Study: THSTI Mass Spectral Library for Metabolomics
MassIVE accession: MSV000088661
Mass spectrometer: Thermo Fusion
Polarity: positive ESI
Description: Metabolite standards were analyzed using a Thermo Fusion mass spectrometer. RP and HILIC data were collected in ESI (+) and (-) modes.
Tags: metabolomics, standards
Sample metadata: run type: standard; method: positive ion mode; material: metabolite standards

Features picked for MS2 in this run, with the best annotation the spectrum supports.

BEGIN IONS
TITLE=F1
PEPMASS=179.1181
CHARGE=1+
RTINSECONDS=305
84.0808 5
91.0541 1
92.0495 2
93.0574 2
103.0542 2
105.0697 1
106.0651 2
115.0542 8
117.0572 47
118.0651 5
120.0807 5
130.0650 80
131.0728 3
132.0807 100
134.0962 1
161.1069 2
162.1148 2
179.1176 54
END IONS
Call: The ion is C10H15N2O+. Class: Pyridines and derivatives. Confidence 1.00.
Peaks:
  84.0808 C5H10N+ (C5H5NO lost)
  115.0542 C9H7+ (CH8N2O lost)
  117.0572 C8H7N+•
  118.0651 C8H8N+ (C2H7NO lost)
  120.0807 C8H10N+ (C2H5NO lost)
  130.0650 C9H8N+ (CH7NO lost)
  132.0807 C9H10N+ (CH5NO lost)
  179.1176 C10H15N2O+ precursor

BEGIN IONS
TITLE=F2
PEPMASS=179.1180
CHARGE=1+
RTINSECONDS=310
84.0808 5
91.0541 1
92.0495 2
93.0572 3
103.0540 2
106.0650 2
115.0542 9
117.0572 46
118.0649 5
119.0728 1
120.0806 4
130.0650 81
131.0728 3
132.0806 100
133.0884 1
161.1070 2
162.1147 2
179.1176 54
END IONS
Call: The ion is C10H15N2O+. Class: Pyridines and derivatives. Confidence 1.00.
Peaks:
  84.0808 C5H10N+ (C5H5NO lost)
  115.0542 C9H7+ (CH8N2O lost)
  117.0572 C8H7N+•
  118.0649 C8H8N+ (C2H7NO lost)
  130.0650 C9H8N+ (CH7NO lost)
  132.0806 C9H10N+ (CH5NO lost)
  179.1176 C10H15N2O+ precursor

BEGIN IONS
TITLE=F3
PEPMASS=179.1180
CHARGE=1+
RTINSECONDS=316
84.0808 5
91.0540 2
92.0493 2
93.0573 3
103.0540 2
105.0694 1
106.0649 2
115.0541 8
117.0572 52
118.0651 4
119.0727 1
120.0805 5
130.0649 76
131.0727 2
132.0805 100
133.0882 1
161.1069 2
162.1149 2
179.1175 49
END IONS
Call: The ion is C10H15N2O+. Class: Pyridines and derivatives. Confidence 1.00.
Peaks:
  84.0808 C5H10N+ (C5H5NO lost)
  115.0541 C9H7+ (CH8N2O lost)
  117.0572 C8H7N+•
  118.0651 C8H8N+ (C2H7NO lost)
  120.0805 C8H10N+ (C2H5NO lost)
  130.0649 C9H8N+ (CH7NO lost)
  132.0805 C9H10N+ (CH5NO lost)
  179.1175 C10H15N2O+ precursor

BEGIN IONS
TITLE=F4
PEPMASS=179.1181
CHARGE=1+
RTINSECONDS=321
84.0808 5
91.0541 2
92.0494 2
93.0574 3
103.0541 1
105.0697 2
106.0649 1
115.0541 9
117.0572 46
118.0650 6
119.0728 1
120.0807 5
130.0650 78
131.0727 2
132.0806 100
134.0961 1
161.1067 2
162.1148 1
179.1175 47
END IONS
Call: The ion is C10H15N2O+. Class: Pyridines and derivatives. Confidence 1.00.
Peaks:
  84.0808 C5H10N+ (C5H5NO lost)
  115.0541 C9H7+ (CH8N2O lost)
  117.0572 C8H7N+•
  118.0650 C8H8N+ (C2H7NO lost)
  120.0807 C8H10N+ (C2H5NO lost)
  130.0650 C9H8N+ (CH7NO lost)
  132.0806 C9H10N+ (CH5NO lost)
  179.1175 C10H15N2O+ precursor

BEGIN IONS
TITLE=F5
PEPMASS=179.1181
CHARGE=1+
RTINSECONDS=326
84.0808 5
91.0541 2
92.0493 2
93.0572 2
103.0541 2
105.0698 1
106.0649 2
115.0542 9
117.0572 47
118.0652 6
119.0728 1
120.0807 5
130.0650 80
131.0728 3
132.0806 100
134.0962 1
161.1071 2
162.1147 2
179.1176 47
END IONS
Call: The ion is C10H15N2O+. Confidence 1.00.
Peaks:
  84.0808 C5H10N+ (C5H5NO lost)
  115.0542 C9H7+ (CH8N2O lost)
  117.0572 C8H7N+•
  118.0652 C8H8N+ (C2H7NO lost)
  120.0807 C8H10N+ (C2H5NO lost)
  130.0650 C9H8N+ (CH7NO lost)
  132.0806 C9H10N+ (CH5NO lost)
  179.1176 C10H15N2O+ precursor

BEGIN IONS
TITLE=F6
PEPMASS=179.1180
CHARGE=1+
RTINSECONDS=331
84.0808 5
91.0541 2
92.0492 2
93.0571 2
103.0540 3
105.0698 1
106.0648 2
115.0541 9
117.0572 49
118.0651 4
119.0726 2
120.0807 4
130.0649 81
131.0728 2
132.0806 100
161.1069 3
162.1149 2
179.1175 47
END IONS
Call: The ion is C10H15N2O+. Class: Pyridines and derivatives. Confidence 1.00.
Peaks:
  84.0808 C5H10N+ (C5H5NO lost)
  115.0541 C9H7+ (CH8N2O lost)
  117.0572 C8H7N+•
  118.0651 C8H8N+ (C2H7NO lost)
  120.0807 C8H10N+ (C2H5NO lost)
  130.0649 C9H8N+ (CH7NO lost)
  132.0806 C9H10N+ (CH5NO lost)
  179.1175 C10H15N2O+ precursor

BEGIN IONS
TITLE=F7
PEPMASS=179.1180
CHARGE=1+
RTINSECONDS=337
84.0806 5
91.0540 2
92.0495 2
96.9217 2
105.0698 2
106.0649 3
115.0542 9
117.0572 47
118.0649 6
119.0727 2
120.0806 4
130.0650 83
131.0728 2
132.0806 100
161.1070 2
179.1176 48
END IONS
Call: The ion is C10H15N2O+. Class: Pyridines and derivatives. Confidence 1.00.
Peaks:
  84.0806 C5H10N+ (C5H5NO lost)
  115.0542 C9H7+ (CH8N2O lost)
  117.0572 C8H7N+•
  118.0649 C8H8N+ (C2H7NO lost)
  120.0806 C8H10N+ (C2H5NO lost)
  130.0650 C9H8N+ (CH7NO lost)
  132.0806 C9H10N+ (CH5NO lost)
  179.1176 C10H15N2O+ precursor

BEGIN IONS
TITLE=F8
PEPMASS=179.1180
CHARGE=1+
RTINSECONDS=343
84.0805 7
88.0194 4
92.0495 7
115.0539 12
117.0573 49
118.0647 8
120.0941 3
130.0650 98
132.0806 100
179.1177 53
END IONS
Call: The ion is C10H15N2O+. Class: Pyridines and derivatives. Confidence 1.00.
Peaks:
  84.0805 C5H10N+ (C5H5NO lost)
  92.0495 C6H6N+ (C4H9NO lost)
  115.0539 C9H7+ (CH8N2O lost)
  117.0573 C8H7N+•
  118.0647 C8H8N+ (C2H7NO lost)
  130.0650 C9H8N+ (CH7NO lost)
  132.0806 C9H10N+ (CH5NO lost)
  179.1177 C10H15N2O+ precursor

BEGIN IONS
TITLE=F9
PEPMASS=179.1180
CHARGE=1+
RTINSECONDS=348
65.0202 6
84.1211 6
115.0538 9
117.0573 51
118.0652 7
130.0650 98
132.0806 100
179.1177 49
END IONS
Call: The ion is C10H15N2O+. Confidence 1.00.
Peaks:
  115.0538 C9H7+ (CH8N2O lost)
  117.0573 C8H7N+•
  118.0652 C8H8N+ (C2H7NO lost)
  130.0650 C9H8N+ (CH7NO lost)
  132.0806 C9H10N+ (CH5NO lost)
  179.1177 C10H15N2O+ precursor

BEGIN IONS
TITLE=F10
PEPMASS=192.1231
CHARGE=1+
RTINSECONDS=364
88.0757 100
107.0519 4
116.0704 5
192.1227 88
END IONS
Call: Ion C8H18NO4+, likely [M+H]+ of C8H17NO4; structure open. Confidence 0.91.
Candidates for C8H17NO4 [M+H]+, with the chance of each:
  Mycaminose, CC(O)C(O)C(C(O)C=O)N(C)C (0.14)
  something else (0.86)
Peaks:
  88.0757 C4H10NO+ (C4H8O3 lost)
  116.0704 C5H10NO2+ (C3H8O2 lost)
  192.1227 C8H18NO4+ precursor

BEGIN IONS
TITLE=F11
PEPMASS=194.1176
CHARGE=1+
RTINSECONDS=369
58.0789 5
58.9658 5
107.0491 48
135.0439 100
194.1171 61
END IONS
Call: The ion is C11H16NO2+. Confidence 1.00.
Peaks:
  107.0491 C7H7O+ (C4H9NO lost)
  135.0439 C8H7O2+ (C3H9N lost)
  194.1171 C11H16NO2+ precursor

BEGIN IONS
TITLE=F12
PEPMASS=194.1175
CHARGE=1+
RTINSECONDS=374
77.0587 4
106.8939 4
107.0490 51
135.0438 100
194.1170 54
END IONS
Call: The ion is C11H16NO2+. Confidence 0.99.
Peaks:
  107.0490 C7H7O+ (C4H9NO lost)
  135.0438 C8H7O2+ (C3H9N lost)
  194.1170 C11H16NO2+ precursor
